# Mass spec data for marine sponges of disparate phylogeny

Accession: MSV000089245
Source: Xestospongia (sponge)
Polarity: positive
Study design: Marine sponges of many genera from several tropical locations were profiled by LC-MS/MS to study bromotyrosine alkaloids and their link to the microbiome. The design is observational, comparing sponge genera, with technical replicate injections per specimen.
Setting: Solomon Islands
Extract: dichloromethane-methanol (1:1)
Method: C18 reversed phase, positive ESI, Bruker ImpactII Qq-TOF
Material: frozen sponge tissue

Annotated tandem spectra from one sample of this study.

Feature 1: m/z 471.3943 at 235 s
+++, > 20 % | 471.3947 [C30H51N2O2+ (precursor)]
++, 5–20 % | 453.3846 [C30H49N2O+ loss of H2O]
+, ≤ 5 % | 455.3637 [C29H47N2O2+ loss of CH4], 454.3870, 252.2327 [C16H30NO+], 248.2014 [C16H26NO+], 236.2016 [C15H26NO+], 234.1864 [C15H24NO+], 161.0925, 86.0968 [C5H12N+]
Identity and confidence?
Ion formula C30H51N2O2+; adduct and structure open. Class: Quinolizidines.

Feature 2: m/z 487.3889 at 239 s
+++, > 20 % | 487.3893 [C30H51N2O3+ (precursor)], 471.3934, 469.3783 [C30H49N2O2+ loss of H2O], 457.3792 [C29H49N2O2+ loss of CH2O]
++, 5–20 % | 472.3963, 470.3832, 458.3813, 236.2010 [C15H26NO+], 234.1857 [C15H24NO+]
+, ≤ 5 % | 485.3736
What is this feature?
Likely formula C30H50N2O3 ([M+H]+, ion C30H51N2O3+).

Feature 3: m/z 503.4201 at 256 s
+++, > 20 % | 503.4201 [C31H55N2O3+ (precursor)], 485.4099 [C31H53N2O2+ loss of H2O], 472.3976, 471.3944 [C30H51N2O2+ loss of CH4O]
++, 5–20 % | 486.4130, 473.4010, 236.2003 [C15H26NO+], 234.1852 [C15H24NO+]
+, ≤ 5 % | 252.2320 [C16H30NO+]
What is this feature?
Likely formula C31H54N2O3 ([M+H]+, ion C31H55N2O3+).

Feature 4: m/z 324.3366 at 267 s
+++, > 20 % | 324.3368 [C20H42N3+ (precursor)], 250.2527 [C17H32N+ loss of C3H10N2], 222.2215 [C15H28N+ loss of C5H14N2], 98.0964 [C6H12N+]
++, 5–20 % | 322.3217, 236.2009, 224.2370 [C15H30N+ loss of C5H12N2], 120.0799, 115.1230 [C6H15N2+], 86.0963 [C5H12N+]
What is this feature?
Likely formula C20H41N3 ([M+H]+, ion C20H42N3+). Class: Organonitrogen compounds.
Possible structures for C20H41N3 [M+H]+ (probability): 43% NCCCNCCCN1CCCCC=CCCCCCCCC1 | 57% none of these

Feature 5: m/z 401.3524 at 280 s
+++, > 20 % | 401.3522 [C26H45N2O+ (precursor)]
++, 5–20 % | 236.2000 [C15H26NO+ loss of C11H19N], 182.1900 [C12H24N+]
+, ≤ 5 % | 384.3250 [C26H42NO+ loss of NH3], 110.0963 [C7H12N+], 86.0964 [C5H12N+], 72.0809 [C4H10N+], 70.0652 [C4H8N+]
Identity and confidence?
Ion formula C26H45N2O+; adduct and structure open.

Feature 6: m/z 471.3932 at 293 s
+++, > 20 % | 471.3938 [C30H51N2O2+ (precursor)]
+, ≤ 5 % | 469.3780, 455.3986, 453.3835 [C30H49N2O+ loss of H2O], 252.2318 [C16H30NO+], 250.2161 [C16H28NO+], 248.2003 [C16H26NO+], 236.2002 [C15H26NO+], 234.1848 [C15H24NO+], 208.1693 [C13H22NO+]
Best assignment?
Ion formula C30H51N2O2+; adduct and structure open. Class: Quinolizidines.

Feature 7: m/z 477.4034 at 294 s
+++, > 20 % | 477.4039 [C29H53N2O3+ (precursor)], 475.3886, 459.3933 [C29H51N2O2+ loss of H2O], 446.3813, 445.3778 [C28H49N2O2+ loss of CH4O]
++, 5–20 % | 461.3730 [C28H49N2O3+ loss of CH4], 460.3971, 457.3779, 236.2002 [C15H26NO+], 222.1846 [C14H24NO+]
Which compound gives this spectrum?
Likely formula C29H52N2O3 ([M+H]+, ion C29H53N2O3+).

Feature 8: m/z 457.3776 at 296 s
+++, > 20 % | 457.3778 [C29H49N2O2+ (precursor)], 455.3624, 443.3625 [C28H47N2O2+ loss of CH2], 441.3830, 236.2004 [C15H26NO+], 222.1847 [C14H24NO+], 220.1689 [C14H22NO+]
++, 5–20 % | 250.2160 [C16H28NO+], 238.2162 [C15H28NO+], 234.1849 [C15H24NO+]
What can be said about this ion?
Tentative composition C29H49N2O2+.

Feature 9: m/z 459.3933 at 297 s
+++, > 20 % | 459.3937 [C29H51N2O2+ (precursor)]
++, 5–20 % | 457.3780, 443.3626 [C28H47N2O2+ loss of CH4], 236.2004 [C15H26NO+], 222.1846 [C14H24NO+]
+, ≤ 5 % | 444.3663, 441.3831 [C29H49N2O+ loss of H2O], 238.2162 [C15H28NO+], 234.1850 [C15H24NO+], 220.1691 [C14H22NO+]
Which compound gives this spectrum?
Ion formula C29H51N2O2+; adduct and structure open. May be an in-source fragment of 7.

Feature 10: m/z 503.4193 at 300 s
+++, > 20 % | 503.4196 [C31H55N2O3+ (precursor)], 487.4250, 485.4096 [C31H53N2O2+ loss of H2O], 473.4087 [C30H53N2O2+ loss of CH2O], 472.3975, 471.3940 [C30H51N2O2+ loss of CH4O]
++, 5–20 % | 501.4043, 487.3910 [C30H51N2O3+ loss of CH4], 474.4127, 236.2005 [C15H26NO+]
What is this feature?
Likely formula C31H54N2O3 ([M+H]+, ion C31H55N2O3+).

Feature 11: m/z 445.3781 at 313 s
+++, > 20 % | 445.3779 [C28H49N2O2+ (precursor)]
++, 5–20 % | 427.3674 [C28H47N2O+ loss of H2O], 222.1846 [C14H24NO+]
+, ≤ 5 % | 443.3620, 429.3828, 238.2164 [C15H28NO+], 236.2003 [C15H26NO+], 224.2004 [C14H26NO+], 220.1694 [C14H22NO+], 210.1850 [C13H24NO+]
What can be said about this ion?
Ion formula C28H49N2O2+; adduct and structure open.

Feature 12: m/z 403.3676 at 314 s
+++, > 20 % | 403.3672 [C26H47N2O+ (precursor)]
+, ≤ 5 % | 401.3525, 387.3724, 386.3415 [C26H44NO+ loss of NH3], 385.3580 [C26H45N2+ loss of H2O], 374.3420 [C25H44NO+ loss of CH3N], 372.3263 [C25H42NO+ loss of CH5N], 360.3264 [C24H42NO+ loss of C2H5N], 348.3252 [C23H42NO+ loss of C3H5N], 237.2080
What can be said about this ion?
Likely formula C26H46N2O ([M+H]+, ion C26H47N2O+).
